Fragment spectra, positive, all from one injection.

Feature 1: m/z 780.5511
86.097 16 C5H12N+
125.000 2
146.983 17
184.074 100 C5H15NO4P+
185.078 4
Which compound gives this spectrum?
Ion C44H79NO8P+, likely [M+H]+ of C44H78NO8P; structure open. Class: Glycerophospholipids. Eluted at 12.9 min.

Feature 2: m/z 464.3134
69.071 4
95.087 5
98.985 5
155.011 6 C3H8O5P+
292.300 100 C20H38N+
293.305 26
310.311 45 C20H40NO+
311.315 17
390.276 5
446.301 4
Which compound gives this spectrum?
[M+H]+ of LPE O-18:2, C23H46NO6P; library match, given at the level the spectrum supports. Eluted at 11.5 min.

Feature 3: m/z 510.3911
57.088 2
60.082 4 C3H10N+
73.959 3
86.097 12 C5H12N+
92.044 11
104.108 100 C5H14NO+
125.001 6 C2H6O4P+
184.074 18 C5H15NO4P+
456.505 3
510.392 4 precursor
What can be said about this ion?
[M+H]+ of LPC O-18:0, C26H56NO6P; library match, given at the level the spectrum supports. Eluted at 12.7 min.

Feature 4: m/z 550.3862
86.097 12 C5H12N+
92.044 3
104.108 60 C5H14NO+
184.074 100 C5H15NO4P+
185.076 3
392.046 2
What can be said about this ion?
Level 3: LPC 20:1 | C28H56NO7P | [M+H]+. The chain is known only by its carbons and double bonds. Eluted at 12.2 min.

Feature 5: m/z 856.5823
86.097 13 C5H12N+
92.039 9
92.045 12
184.074 100 C5H15NO4P+
323.714 6
455.012 7
502.760 6
784.491 6
786.891 6
787.023 7
What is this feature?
phosphatidylcholine; PC 42:9; C50H82NO8P; [M+H]+. Eluted at 12.2 min.

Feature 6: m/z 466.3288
71.087 5 C5H11+
89.060 17
92.043 12
155.011 7 C3H8O5P+
294.316 100 C20H40N+
295.319 22
312.327 42 C20H42NO+
392.292 5 C20H43NO4P+ (C3H6O2 lost)
448.318 16
466.329 6 precursor
What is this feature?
Ion C23H49NO6P+, likely [M+H]+ of C23H48NO6P; structure open. Eluted at 12.5 min.

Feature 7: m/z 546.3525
86.097 10 C5H12N+
92.042 10
104.108 100 C5H14NO+
105.111 7
146.982 31 C2H5NaO4P+
264.763 5
341.306 11 C21H41O3+
443.256 5
487.281 91 C23H45NaO7P+ (C3H9N lost)
488.284 19
What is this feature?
C26H54NO7P, seen as [M+Na]+: LPC 18:0. Compound class: lysophosphatidylcholine. Eluted at 12.1 min.

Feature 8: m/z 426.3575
56.022 4
57.071 3
57.936 3
59.061 2
60.082 15 C3H10N+
85.029 100 C4H5O2+
92.042 6
144.102 5 C7H14NO2+
183.792 3
426.360 25 precursor
What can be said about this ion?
Composition C25H48NO4+; not identified further. Eluted at 11.3 min.

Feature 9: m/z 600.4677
57.071 25 C4H9+
71.087 25 C5H11+
73.066 7 C4H9O+
85.102 19 C6H13+
87.045 3
89.061 100 C4H9O2+
90.064 5
117.092 5 C6H13O2+
133.087 33 C6H13O3+
177.112 8 C8H17O4+
Best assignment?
C30H62O10, seen as [M+NH4]+. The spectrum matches Polidocanol, C(COCCOCCOCCOCCOCCOCCO)OCCOCCOCCCCCCCCCCCC (MSI level 2). Chain isomers are possible. Eluted at 12.2 min.

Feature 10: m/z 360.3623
50.965 1
58.066 15 C3H8N+
91.055 45 C7H7+
92.044 3
92.058 3
268.300 42 C18H38N+ (C7H8 lost)
269.304 10
304.344 2
360.364 100 precursor
Identity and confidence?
Cetalkonium, CCCCCCCCCCCCCCCC[N+](C)(C)Cc1ccccc1 or a close isomer (C25H46N, [M]+). Class: Benzene and substituted derivatives. Eluted at 12.9 min.
Possible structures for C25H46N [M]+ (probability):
  Cetalkonium, CCCCCCCCCCCCCCCC[N+](C)(C)Cc1ccccc1, p=95%
  none of these, p=5%

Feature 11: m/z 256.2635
57.071 6 C4H9+
70.066 2 C4H8N+
71.087 6 C5H11+
88.076 3 C4H10NO+
91.122 1
92.043 3
117.026 2
144.139 46 C8H18NO+
186.222 3 C12H28N+ (C4H6O lost)
256.264 100 precursor
Annotation?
Ion C16H34NO+, likely [M+H]+ of C16H33NO; structure open. Class: Fatty Acyls. Eluted at 12.4 min.
Possible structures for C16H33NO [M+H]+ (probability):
  N-octyloctanamide, CCCCCCCCNC(=O)CCCCCCC, p=24%
  N-(6-methylheptyl)octanamide, CCCCCCCC(=O)NCCCCCC(C)C, p=5%
  none of these, p=71%

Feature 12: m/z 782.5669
86.097 14 C5H12N+
125.000 3
146.983 11 C2H5NaO4P+
184.074 100
185.077 4
Best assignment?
Composition C42H82NNaO8P+; not identified further. Class: Glycerophospholipids. Eluted at 12.3 min.

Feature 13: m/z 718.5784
59.062 29
86.097 8 C5H12N+
92.042 2
125.000 3
184.074 100 C5H15NO4P+
185.078 11
Annotation?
[M+H]+ of PC O-32:1, C40H80NO7P (rule-based lipid annotation). Only the total of carbons and double bonds is known. Eluted at 12.0 min.

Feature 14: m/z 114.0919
67.055 1 C5H7+ (CH5NO lost)
68.998 4
69.071 8 C5H9+ (CH3NO lost)
70.066 10 C4H8N+ (C2H4O lost)
79.055 6 C6H7+ (H2O + NH3 lost)
87.009 2
88.077 6 C4H10NO+ (C2H2 lost)
96.082 4 C6H10N+ (H2O lost)
97.066 4 C6H9O+ (NH3 lost)
114.092 100 precursor
What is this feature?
Composition C6H12NO+; not identified further. Eluted at 13.2 min.

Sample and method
Source: Homo sapiens
Acquired on: Q Exactive
Material: cultured cells
Study: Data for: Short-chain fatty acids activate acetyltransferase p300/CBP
